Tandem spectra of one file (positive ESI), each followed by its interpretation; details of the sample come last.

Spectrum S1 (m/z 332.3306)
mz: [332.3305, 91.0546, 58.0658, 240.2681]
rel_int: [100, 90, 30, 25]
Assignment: Composition C23H42N+; not identified further. Likely class: Benzene and substituted derivatives. Confidence 1.00. Retention time: 7.0 min.
Fragment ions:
- m/z 58.0658 C3H8N+
- m/z 91.0546 C7H7+
- m/z 240.2681 C16H34N+ (C7H8 lost)
- m/z 332.3305 C23H42N+ (precursor)

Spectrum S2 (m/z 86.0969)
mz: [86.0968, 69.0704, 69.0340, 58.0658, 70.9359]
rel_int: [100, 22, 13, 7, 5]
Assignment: Composition C5H12N+; not identified further. Possibly formed in the source. Confidence 0.99. Retention time: 7.0 min.
Fragment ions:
- m/z 58.0658 C3H8N+ (C2H4 lost)
- m/z 69.0704 C5H9+ (NH3 lost)
- m/z 86.0968 C5H12N+ (precursor)

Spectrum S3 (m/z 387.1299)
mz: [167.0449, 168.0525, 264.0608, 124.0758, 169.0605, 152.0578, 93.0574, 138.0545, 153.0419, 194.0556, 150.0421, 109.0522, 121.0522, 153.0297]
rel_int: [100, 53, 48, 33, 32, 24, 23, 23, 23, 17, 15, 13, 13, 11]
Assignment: C18H19N4O6+; most likely C18H18N4O6 as [M+H]+. No structure assigned. Confidence 0.94. Retention time: 7.1 min.
Fragment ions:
- m/z 93.0574 C6H7N+•
- m/z 109.0522 C6H7NO+•
- m/z 121.0522 C7H7NO+•
- m/z 124.0758 C7H10NO+
- m/z 138.0545 C7H8NO2+
- m/z 150.0421 C7H6N2O2+•
- m/z 152.0578 C7H8N2O2+•
- m/z 153.0297 C6H5N2O3+
- m/z 153.0419 C5H5N4O2+
- m/z 167.0449 C7H7N2O3+
- m/z 168.0525 C7H8N2O3+•
- m/z 169.0605 C7H9N2O3+
- m/z 194.0556 C8H8N3O3+
- m/z 264.0608 C11H10N3O5+
Chance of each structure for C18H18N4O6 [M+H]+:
- COc1cc([N+](=O)[O-])ccc1N=NC(C(C)=O)C(=O)Nc1ccccc1OC, p=0.49
- COc1ccc(N=NC(C(C)=O)C(=O)Nc2ccccc2OC)c([N+](=O)[O-])c1, p=0.18
- none of these, p=0.33

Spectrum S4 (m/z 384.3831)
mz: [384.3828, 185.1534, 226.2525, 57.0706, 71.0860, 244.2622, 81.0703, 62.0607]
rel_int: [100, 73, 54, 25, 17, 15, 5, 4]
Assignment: C24H50NO2+; most likely C24H49NO2 as [M+H]+. No structure assigned. Confidence 0.98. Retention time: 7.6 min.
Fragment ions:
- m/z 57.0706 C4H9+
- m/z 62.0607 C2H8NO+
- m/z 71.0860 C5H11+
- m/z 81.0703 C6H9+
- m/z 185.1534 C11H21O2+
- m/z 226.2525 C15H32N+
- m/z 384.3828 C24H50NO2+ (precursor)
Chance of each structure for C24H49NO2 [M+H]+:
- CCCCCCCCCCCCCNCCOC(=O)CCCCCCCC (in silico), p=0.13
- none of these, p=0.87

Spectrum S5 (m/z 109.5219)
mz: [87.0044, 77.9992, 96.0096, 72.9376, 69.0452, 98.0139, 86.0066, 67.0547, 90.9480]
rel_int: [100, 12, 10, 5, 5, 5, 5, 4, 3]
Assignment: No annotation. Retention time: 7.7 min.

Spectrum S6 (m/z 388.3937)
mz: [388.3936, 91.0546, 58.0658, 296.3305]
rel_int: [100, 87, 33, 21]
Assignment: Composition C27H50N+; not identified further. Likely class: Benzene and substituted derivatives. Confidence 1.00. Retention time: 8.4 min.
Fragment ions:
- m/z 58.0658 C3H8N+
- m/z 91.0546 C7H7+
- m/z 296.3305 C20H42N+ (C7H8 lost)
- m/z 388.3936 C27H50N+ (precursor)

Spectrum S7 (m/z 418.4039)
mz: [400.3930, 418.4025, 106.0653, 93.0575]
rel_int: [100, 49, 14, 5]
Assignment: Best ion formula, uncertain: C28H52NO+. Confidence 0.87. Retention time: 8.5 min.
Fragment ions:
- m/z 106.0653 C7H8N+
- m/z 400.3930 C28H50N+ (H2O lost)
- m/z 418.4025 C28H52NO+ (precursor)
Chance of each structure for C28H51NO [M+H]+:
- 2-[methyl(octadecyl)amino]-1-phenylpropan-1-ol, CCCCCCCCCCCCCCCCCCN(C)C(C)C(O)c1ccccc1, p=0.12
- none of these, p=0.88

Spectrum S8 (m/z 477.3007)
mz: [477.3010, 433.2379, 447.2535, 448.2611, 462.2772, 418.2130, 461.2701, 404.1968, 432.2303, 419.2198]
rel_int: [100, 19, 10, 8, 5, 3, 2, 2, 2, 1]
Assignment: C32H37N4+; most likely C32H36N4 as [M+H]+. No structure assigned. Likely class: Tetrapyrroles and derivatives. Confidence 0.92. Retention time: 9.2 min.
Fragment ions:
- m/z 433.2379 C29H29N4+ (C3H8 lost)
- m/z 447.2535 C30H31N4+ (C2H6 lost)
- m/z 448.2611 C30H32N4+•
- m/z 461.2701 C31H33N4+ (CH4 lost)
- m/z 462.2772 C31H34N4+•
- m/z 477.3010 C32H37N4+ (precursor)
Chance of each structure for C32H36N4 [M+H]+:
- CCC1=C(C)c2cc3[nH]c(cc4[nH]c(cc5nc6c(c1n2)CCC6=C5C)c(CC)c4C)c(CC)c3C, p=0.12
- 2,7,12,18-tetraethyl-3,8,13,17-tetramethylporphyrin, CCC1=C(C)C2=NC1=CC1=NC(=CC3=NC(=CC4=NC(=C2)C(C)=C4CC)C(CC)=C3C)C(CC)=C1C, p=0.10
- 2,7,12,17-tetraethyl-3,8,13,18-tetramethylporphyrin, CCC1=C(C)C2=CC3=NC(=CC4=NC(=CC5=NC(=CC1=N2)C(C)=C5CC)C(C)=C4CC)C(C)=C3CC, p=0.04
- CCC1=C(C)c2cc3nc(cc4[nH]c(c(CC)c4C)c4c5[nH]c(cc1n2)c(C)c5CCC4)C(C)=C3C, p=0.03
- none of these, p=0.71

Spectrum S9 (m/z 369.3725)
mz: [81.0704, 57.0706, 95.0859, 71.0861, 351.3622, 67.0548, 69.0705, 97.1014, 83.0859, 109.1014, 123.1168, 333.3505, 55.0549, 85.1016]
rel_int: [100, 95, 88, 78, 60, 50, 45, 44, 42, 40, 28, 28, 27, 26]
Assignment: C24H49O2+; most likely C24H48O2 as [M+H]+. No structure assigned. Likely class: Fatty Acyls. Confidence 0.86. Retention time: 9.3 min.
Fragment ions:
- m/z 55.0549 C4H7+
- m/z 57.0706 C4H9+
- m/z 67.0548 C5H7+
- m/z 69.0705 C5H9+
- m/z 71.0861 C5H11+
- m/z 81.0704 C6H9+
- m/z 83.0859 C6H11+
- m/z 85.1016 C6H13+
- m/z 95.0859 C7H11+
- m/z 97.1014 C7H13+
- m/z 109.1014 C8H13+
- m/z 123.1168 C9H15+
- m/z 333.3505 C24H45+ (2 H2O lost)
- m/z 351.3622 C24H47O+ (H2O lost)

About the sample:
MS platform: Q Exactive Plus
Study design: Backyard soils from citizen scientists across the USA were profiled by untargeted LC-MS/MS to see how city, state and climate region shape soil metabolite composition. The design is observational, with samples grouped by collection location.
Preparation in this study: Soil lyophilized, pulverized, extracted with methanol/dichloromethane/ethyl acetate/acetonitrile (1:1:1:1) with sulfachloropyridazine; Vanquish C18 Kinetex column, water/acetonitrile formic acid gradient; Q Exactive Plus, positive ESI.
State: CA
Material: backyard soil
Method: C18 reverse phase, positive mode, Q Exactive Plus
Setting: city: Ladera Ranch
Extract: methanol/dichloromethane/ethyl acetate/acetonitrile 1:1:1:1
Study: Universtiy of Oklahoma USA soils 2019
